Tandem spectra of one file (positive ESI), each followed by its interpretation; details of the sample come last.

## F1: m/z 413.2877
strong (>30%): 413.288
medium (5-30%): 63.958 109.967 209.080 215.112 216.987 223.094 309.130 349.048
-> Not annotated. It comes off at 4.7 min.

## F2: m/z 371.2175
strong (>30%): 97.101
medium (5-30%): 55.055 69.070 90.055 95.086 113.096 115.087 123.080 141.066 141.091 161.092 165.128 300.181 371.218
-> Ion formula C18H31N2O6+; adduct and structure open. This ion alone may not settle the call. It comes off at 3.0 min.
Assigned peaks: 371.218 = C18H31N2O6+ precursor; 300.181 = C15H26NO5+ (loss of C3H5NO); 165.128 = C11H17O+; 161.092 = C6H13N2O3+; 141.091 = C8H13O2+; 141.066 = C6H9N2O2+; 123.080 = C8H11O+; 115.087 = C5H11N2O+; 113.096 = C7H13O+; 97.101 = C7H13+; 95.086 = C7H11+; 90.055 = C3H8NO2+; 69.070 = C5H9+; 55.055 = C4H7+

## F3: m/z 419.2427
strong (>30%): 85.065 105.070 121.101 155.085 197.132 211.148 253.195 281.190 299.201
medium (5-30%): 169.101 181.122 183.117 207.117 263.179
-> Ion formula C24H35O6+; adduct and structure open. It comes off at 5.4 min.
Assigned peaks: 299.201 = C20H27O2+ (loss of C4H8O4); 281.190 = C20H25O+ (loss of C4H10O5); 253.195 = C19H25+ (loss of C5H10O6); 211.148 = C16H19+; 207.117 = C16H15+; 197.132 = C15H17+; 183.117 = C14H15+; 181.122 = C11H17O2+; 169.101 = C13H13+; 155.085 = C12H11+; 121.101 = C9H13+; 105.070 = C8H9+; 85.065 = C5H9O+

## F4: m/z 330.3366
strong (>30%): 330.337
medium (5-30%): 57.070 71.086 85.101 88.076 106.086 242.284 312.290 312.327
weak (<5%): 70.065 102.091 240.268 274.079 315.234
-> Ion formula C20H44NO2+; adduct and structure open. It comes off at 6.5 min.
Possible structures (probability): 0.14 eicosanoate, CCCCCCCCCCCCCCCCCCCC(=O)O as [M+NH4]+; 0.12 CCCCCCCCCCCCCCCCNC(C)(CO)CO as [M+H]+ (in silico); 0.05 2-[hexadecyl(2-hydroxyethyl)amino]ethanol, CCCCCCCCCCCCCCCCN(CCO)CCO as [M+H]+; 0.69 something else
Assigned peaks: 330.337 = C20H44NO2+ precursor; 242.284 = C16H36N+ (loss of C4H8O2); 240.268 = C16H34N+ (loss of C4H10O2); 106.086 = C4H12NO2+; 102.091 = C5H12NO+; 88.076 = C4H10NO+; 85.101 = C6H13+; 71.086 = C5H11+; 70.065 = C4H8N+; 57.070 = C4H9+

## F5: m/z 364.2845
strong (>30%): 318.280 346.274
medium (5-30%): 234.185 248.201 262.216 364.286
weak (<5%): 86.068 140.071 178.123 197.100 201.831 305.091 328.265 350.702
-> C22H38NO3+; most likely C22H37NO3 as [M+H]+. No structure assigned. It comes off at 7.1 min.
Assigned peaks: 364.286 = C22H38NO3+ precursor; 346.274 = C22H36NO2+ (loss of H2O); 318.280 = C21H36NO+ (loss of CH2O2); 262.216 = C17H28NO+ (loss of C5H10O2); 248.201 = C16H26NO+ (loss of C6H12O2); 234.185 = C15H24NO+ (loss of C7H14O2); 178.123 = C11H16NO+ (loss of C11H22O2)

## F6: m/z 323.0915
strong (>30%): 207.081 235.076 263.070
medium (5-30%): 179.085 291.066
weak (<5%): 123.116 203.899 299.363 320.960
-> Vulpinic acid, COC(=O)C(=C1OC(=O)C(c2ccccc2)=C1O)c1ccccc1; C19H14O5, [M+H]+. No standard was run. Class: Dihydrofurans. It comes off at 6.5 min.
Possible structures for C19H14O5 [M+H]+ (probability): 1.00 Vulpinic acid, COC(=O)C(=C1OC(=O)C(c2ccccc2)=C1O)c1ccccc1; 0.00 something else
Assigned peaks: 291.066 = C18H11O4+ (loss of CH4O); 263.070 = C17H11O3+ (piece *C(=C1OC(=O)C(c2ccccc2)=C1O)c1ccccc1); 235.076 = C16H11O2+ (loss of C3H4O3); 207.081 = C15H11O+ (loss of C4H4O4); 179.085 = C14H11+ (loss of C5H4O5)

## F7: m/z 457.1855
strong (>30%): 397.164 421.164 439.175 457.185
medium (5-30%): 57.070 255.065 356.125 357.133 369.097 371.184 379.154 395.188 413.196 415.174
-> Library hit: Lobaric Acid; C25H28O8; [M+H]+; CCCCCc1c2c(cc(O)c1C(=O)O)OC(=O)c1c(cc(OC)cc1C(=O)CCCC)O2. Regioisomers cannot be ruled out by MS2. It comes off at 6.8 min.
Assigned peaks: 457.185 = C25H29O8+ precursor; 439.175 = C25H27O7+ (loss of H2O); 421.164 = C25H25O6+ (loss of 2 H2O); 413.196 = C24H29O6+ (loss of CO2); 397.164 = C23H25O6+ (loss of C2H4O2); 379.154 = C23H23O5+ (loss of C2H6O3); 369.097 = C20H17O7+ (loss of C5H12O); 357.133 = C20H21O6+ (loss of C5H8O2); 255.065 = C15H11O4+; 57.070 = C4H9+ (piece *CCCC)

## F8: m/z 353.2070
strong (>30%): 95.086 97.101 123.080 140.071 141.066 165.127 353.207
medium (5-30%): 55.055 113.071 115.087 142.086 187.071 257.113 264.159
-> Ion formula C18H29N2O5+; adduct and structure open. It comes off at 3.0 min.
Assigned peaks: 353.207 = C18H29N2O5+ precursor; 264.159 = C15H22NO3+ (loss of C3H7NO2); 257.113 = C11H17N2O5+ (loss of C7H12); 187.071 = C7H11N2O4+ (loss of C11H18O); 165.127 = C11H17O+ (loss of C7H12N2O4); 142.086 = C7H12NO2+; 141.066 = C6H9N2O2+; 140.071 = C7H10NO2+; 123.080 = C8H11O+; 115.087 = C5H11N2O+; 113.071 = C5H9N2O+; 97.101 = C7H13+; 95.086 = C7H11+; 55.055 = C4H7+

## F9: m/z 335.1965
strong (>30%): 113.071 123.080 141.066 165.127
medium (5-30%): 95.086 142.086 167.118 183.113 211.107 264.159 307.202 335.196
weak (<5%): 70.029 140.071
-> Ion formula C18H27N2O4+; adduct and structure open. It comes off at 3.0 min.
Assigned peaks: 335.196 = C18H27N2O4+ precursor; 307.202 = C17H27N2O3+ (loss of CO); 264.159 = C15H22NO3+ (loss of C3H5NO); 211.107 = C10H15N2O3+ (loss of C8H12O); 183.113 = C9H15N2O2+ (loss of C9H12O2); 167.118 = C9H15N2O+ (loss of C9H12O3); 165.127 = C11H17O+ (loss of C7H10N2O3); 142.086 = C7H12NO2+ (loss of C11H15NO2); 141.066 = C6H9N2O2+ (loss of C12H18O2); 140.071 = C7H10NO2+ (loss of C11H17NO2); 123.080 = C8H11O+; 113.071 = C5H9N2O+; 95.086 = C7H11+; 70.029 = C3H4NO+

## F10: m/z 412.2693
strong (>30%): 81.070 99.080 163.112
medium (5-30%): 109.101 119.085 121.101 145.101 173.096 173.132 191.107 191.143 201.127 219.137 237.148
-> C22H38NO6+; most likely C22H34O6 as [M+NH4]+. No structure assigned. It comes off at 5.1 min.
Assigned peaks: 237.148 = C14H21O3+ (loss of C8H17NO3); 219.137 = C14H19O2+ (loss of C8H19NO4); 201.127 = C14H17O+; 191.143 = C13H19O+; 191.107 = C12H15O2+; 173.132 = C13H17+; 173.096 = C12H13O+; 163.112 = C11H15O+; 145.101 = C11H13+; 121.101 = C9H13+; 119.085 = C9H11+; 109.101 = C8H13+; 99.080 = C6H11O+; 81.070 = C6H9+

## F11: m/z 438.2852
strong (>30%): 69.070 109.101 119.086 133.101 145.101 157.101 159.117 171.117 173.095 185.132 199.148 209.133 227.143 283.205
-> C24H40NO6+; most likely C24H36O6 as [M+NH4]+. No structure assigned. It comes off at 6.2 min.
Assigned peaks: 227.143 = C16H19O+; 209.133 = C16H17+; 199.148 = C15H19+; 185.132 = C14H17+; 173.095 = C12H13O+; 171.117 = C13H15+; 159.117 = C12H15+; 157.101 = C12H13+; 145.101 = C11H13+; 133.101 = C10H13+; 119.086 = C9H11+; 109.101 = C8H13+; 69.070 = C5H9+

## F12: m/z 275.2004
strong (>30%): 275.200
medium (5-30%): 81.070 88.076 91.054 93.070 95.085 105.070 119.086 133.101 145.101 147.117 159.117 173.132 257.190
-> [M+H-H2O]+ of FA 18:4;O, C18H28O3; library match, given at the level the spectrum supports. The places of the oxygens and of any double bond are not determined. It comes off at 5.1 min.
Assigned peaks: 275.200 = C18H27O2+ precursor; 257.190 = C18H25O+ (loss of H2O); 173.132 = C13H17+ (loss of C5H10O2); 159.117 = C12H15+ (loss of C6H12O2); 147.117 = C11H15+ (loss of C7H12O2); 145.101 = C11H13+ (loss of C7H14O2); 133.101 = C10H13+ (loss of C8H14O2); 119.086 = C9H11+ (loss of C9H16O2); 105.070 = C8H9+ (loss of C10H18O2); 95.085 = C7H11+ (loss of C11H16O2); 93.070 = C7H9+ (loss of C11H18O2); 91.054 = C7H7+ (loss of C11H20O2); 81.070 = C6H9+ (loss of C12H18O2)

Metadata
Source given for the study: environmental samples
Acquired on: Q Exactive
Sample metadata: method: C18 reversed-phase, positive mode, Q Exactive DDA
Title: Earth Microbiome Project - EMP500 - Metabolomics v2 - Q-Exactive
